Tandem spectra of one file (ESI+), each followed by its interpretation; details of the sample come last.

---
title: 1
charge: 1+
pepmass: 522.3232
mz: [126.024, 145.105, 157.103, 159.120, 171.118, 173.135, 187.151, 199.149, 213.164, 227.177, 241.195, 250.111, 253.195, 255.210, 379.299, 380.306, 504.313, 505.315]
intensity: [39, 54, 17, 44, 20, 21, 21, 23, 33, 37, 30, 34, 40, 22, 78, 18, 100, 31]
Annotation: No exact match. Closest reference: Anhydroscymnol, CC(CCC1OCC1CO)C1CCC2C3C(O)CC4CC(O)CCC4(C)C3CC(O)C12C ([M+H-2H2O]+ 415.3207), shifted by +107.0041 (+C2H5NO2S). 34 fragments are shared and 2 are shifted. Ion formula C29H48NO5S+. Most simply taurine added as an amide, position undetermined. Treat the relationship as a lead only. It comes off at 4.3 min.
Peak formulas, by exact mass: 145.105 C8H17S+; 157.103 C9H17S+; 159.120 C9H19S+; 171.118 C13H15+; 173.135 C10H21S+; 187.151 C11H23S+; 199.149 C15H19+; 213.164 C16H21+; 227.177 C17H23+; 241.195 C18H25+; 253.195 C19H25+; 255.210 C19H27+; 504.313 C29H46NO4S+ loss of H2O

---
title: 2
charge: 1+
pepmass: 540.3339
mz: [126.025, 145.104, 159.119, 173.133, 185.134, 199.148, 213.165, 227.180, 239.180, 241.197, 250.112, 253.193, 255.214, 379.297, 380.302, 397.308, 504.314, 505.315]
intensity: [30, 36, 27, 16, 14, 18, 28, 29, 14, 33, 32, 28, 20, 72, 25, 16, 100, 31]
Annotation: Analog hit: Taurocholic acid | CC(CCC(O)=NCCS(=O)(=O)O)C1CCC2C3C(O)CC4CC(O)CCC4(C)C3CC(O)C12C | [M+H-H2O]+ | delta +42.0470 | +C3H6. 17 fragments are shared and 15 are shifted. That gives C29H50NO6S+. Treat the relationship as a lead only. It comes off at 4.3 min.
Peak formulas, by exact mass: 145.104 C8H17S+; 159.119 C9H19S+; 173.133 C13H17+; 185.134 C14H17+; 199.148 C15H19+; 241.197 C15H29S+; 250.112 C10H20NO4S+; 253.193 C19H25+; 255.214 C16H31S+; 379.297 C27H39O+; 504.314 C29H46NO4S+ loss of 2 H2O

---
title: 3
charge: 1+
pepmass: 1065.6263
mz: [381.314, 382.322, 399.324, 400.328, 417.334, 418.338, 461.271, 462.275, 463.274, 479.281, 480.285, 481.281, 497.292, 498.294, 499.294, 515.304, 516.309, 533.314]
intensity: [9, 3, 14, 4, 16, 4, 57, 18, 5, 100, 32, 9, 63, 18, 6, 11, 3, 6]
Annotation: Ion formula C54H97O16S2+; adduct and structure open. It comes off at 4.4 min.
Possible structures for C27H48O8S [2M+H]+ (probability): CC(CCCC(C)C1CCC2C3C(O)CC4CC(O)C(O)CC4(C)C3CC(O)C12C)COS(=O)(=O)O (in silico) 0.07; CC(CCCC(C)C1CC(O)C2C3CC(O)C4(O)CC(O)CCC4(C)C3CCC12C)COS(=O)(=O)O 0.04; something else 0.89
Peak formulas, by exact mass: 399.324 C27H43O2+; 417.334 C27H45O3+

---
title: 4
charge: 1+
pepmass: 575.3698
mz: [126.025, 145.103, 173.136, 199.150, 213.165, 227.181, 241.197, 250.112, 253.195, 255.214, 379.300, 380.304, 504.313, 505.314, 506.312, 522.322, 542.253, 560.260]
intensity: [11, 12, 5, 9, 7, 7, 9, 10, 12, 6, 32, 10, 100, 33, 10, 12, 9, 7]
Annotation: C29H55N2O7S+; most likely C29H51NO7S as [M+NH4]+. No structure assigned. It comes off at 4.8 min.
Possible structures for C29H51NO7S [M+NH4]+ (probability): CC(CCCC(C)C1CCC2C3C(O)CC4CC(O)CCC4(C)C3CC(O)C12C)C(=O)NCCS(=O)(=O)O 0.47; something else 0.53
Peak formulas, by exact mass: 145.103 C8H17S+; 173.136 C10H21S+; 199.150 C12H23S+; 250.112 C10H20NO4S+; 253.195 C19H25+; 255.214 C16H31S+; 504.313 C29H46NO4S+ loss of H9NO3; 506.312 C25H48NO7S+ loss of C4H7N; 522.322 C29H48NO5S+ loss of 2 H2O + NH3

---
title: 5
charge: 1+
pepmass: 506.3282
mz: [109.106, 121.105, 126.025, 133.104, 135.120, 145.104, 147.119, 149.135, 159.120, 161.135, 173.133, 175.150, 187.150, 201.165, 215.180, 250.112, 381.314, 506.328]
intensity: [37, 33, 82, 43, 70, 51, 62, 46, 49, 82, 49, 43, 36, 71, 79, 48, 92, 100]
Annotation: C29H48NO4S+; most likely C29H51NO6S as [M+H-2H2O]+. No structure assigned. It comes off at 4.9 min.
Possible structures for C29H51NO6S [M+H-2H2O]+ (probability): 3alpha,7alpha-dihydroxy-5beta-cholestan-26-oyl taurine, CC(CCCC(C)C1CCC2C3C(O)CC4CC(O)CCC4(C)C3CCC12C)C(=O)NCCS(=O)(=O)O 0.48; something else 0.52
Peak formulas, by exact mass: 133.104 C7H17S+; 145.104 C8H17S+; 147.119 C8H19S+; 159.120 C9H19S+; 161.135 C9H21S+; 173.133 C13H17+; 175.150 C10H23S+; 201.165 C15H21+; 215.180 C16H23+; 250.112 C10H20NO4S+; 381.314 C27H41O+; 506.328 C29H48NO4S+ precursor

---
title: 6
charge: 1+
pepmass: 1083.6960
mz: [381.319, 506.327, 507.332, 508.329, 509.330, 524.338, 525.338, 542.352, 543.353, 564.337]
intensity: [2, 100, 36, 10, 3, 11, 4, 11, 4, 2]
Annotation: Ion formula C58H103N2O12S2+; adduct and structure open. It comes off at 5.6 min.
Possible structures for C29H51NO6S [2M+H]+ (probability): 3alpha,7alpha-dihydroxy-5beta-cholestan-26-oyl taurine, CC(CCCC(C)C1CCC2C3C(O)CC4CC(O)CCC4(C)C3CCC12C)C(=O)NCCS(=O)(=O)O 0.30; something else 0.70

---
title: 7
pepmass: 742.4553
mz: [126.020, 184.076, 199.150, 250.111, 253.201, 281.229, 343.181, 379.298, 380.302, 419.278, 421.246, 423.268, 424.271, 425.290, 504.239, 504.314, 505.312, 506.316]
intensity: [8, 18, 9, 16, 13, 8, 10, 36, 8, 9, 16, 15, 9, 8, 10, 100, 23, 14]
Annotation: Unassigned. It comes off at 6.6 min.

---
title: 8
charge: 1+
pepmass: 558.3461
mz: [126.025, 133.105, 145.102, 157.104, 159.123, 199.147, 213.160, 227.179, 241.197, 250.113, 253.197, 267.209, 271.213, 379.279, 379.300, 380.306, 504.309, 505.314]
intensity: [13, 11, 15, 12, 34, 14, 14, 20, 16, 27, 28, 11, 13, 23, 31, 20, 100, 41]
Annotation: C29H52NO7S+; most likely C29H51NO7S as [M+H]+. No structure assigned. It comes off at 8.3 min.
Possible structures for C29H51NO7S [M+H]+ (probability): CC(CCCC(C)C1CCC2C3C(O)CC4CC(O)CCC4(C)C3CC(O)C12C)C(=O)NCCS(=O)(=O)O 0.44; CC(CCCC(C)C1CCC2C3C(O)CC4CC(O)CC(O)C4(C)C3CCC12C)C(=O)NCCS(=O)(=O)O 0.05; something else 0.51
Peak formulas, by exact mass: 133.105 C7H17S+; 145.102 C11H13+; 157.104 C9H17S+; 199.147 C15H19+; 227.179 C17H23+; 241.197 C15H29S+; 253.197 C16H29S+; 267.209 C20H27+

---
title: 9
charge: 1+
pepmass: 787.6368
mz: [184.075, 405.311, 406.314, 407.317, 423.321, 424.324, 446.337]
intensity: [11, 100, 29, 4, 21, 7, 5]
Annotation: Ion formula C54H84NaO2+; adduct and structure open. It comes off at 9.0 min.

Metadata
Source given for the study: animalia
Acquired on: maXis
Preparation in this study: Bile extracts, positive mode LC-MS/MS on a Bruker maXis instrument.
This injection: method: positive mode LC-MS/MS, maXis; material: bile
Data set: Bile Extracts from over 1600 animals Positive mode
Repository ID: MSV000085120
